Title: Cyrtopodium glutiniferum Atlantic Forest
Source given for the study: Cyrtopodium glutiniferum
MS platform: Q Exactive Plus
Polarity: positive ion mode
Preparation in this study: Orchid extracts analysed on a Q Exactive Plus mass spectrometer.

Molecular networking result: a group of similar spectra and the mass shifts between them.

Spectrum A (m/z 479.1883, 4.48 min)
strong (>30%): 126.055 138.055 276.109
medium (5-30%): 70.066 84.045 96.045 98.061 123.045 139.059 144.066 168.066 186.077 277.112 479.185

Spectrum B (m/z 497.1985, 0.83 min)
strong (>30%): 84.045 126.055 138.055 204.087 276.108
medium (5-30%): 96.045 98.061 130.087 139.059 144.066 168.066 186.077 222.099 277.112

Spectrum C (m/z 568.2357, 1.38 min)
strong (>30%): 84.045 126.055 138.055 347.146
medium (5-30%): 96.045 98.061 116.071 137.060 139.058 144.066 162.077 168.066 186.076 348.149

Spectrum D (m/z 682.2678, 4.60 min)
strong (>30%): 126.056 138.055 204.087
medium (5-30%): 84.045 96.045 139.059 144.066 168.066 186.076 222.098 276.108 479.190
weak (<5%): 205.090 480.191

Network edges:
D vs B: delta m/z 185.069, +C8H11NO4
B vs A: delta m/z 18.010, +H2O
C vs B: delta m/z 71.037, +C3H5NO

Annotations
B: Fragment formulas: 276.108 C11H18NO7+, 138.055 C7H8NO2+, 126.055 C6H8NO2+. [M+H]+ of (NAG)(NAM)-None (C19H32N2O13); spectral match. CC(=O)NC1C(OC2C(CO)OC(O)C(NC(C)=O)C2OC(C)C(=O)O)OC(CO)C(O)C1O. Class: Organic oxygen compounds > Organooxygen compounds.
D: The ion is C27H44N3O17+. Class: Organooxygen compounds.
A: The ion is C19H31N2O12+. Class: Organooxygen compounds.
C: Fragment formulas: 347.146 C14H23N2O8+, 138.055 C7H8NO2+, 126.055 C6H8NO2+, 84.045 C4H6NO+. Ion C22H38N3O14+, likely [M+H]+ of C22H37N3O14; structure open. Class: Organooxygen compounds. (p = 0.97)
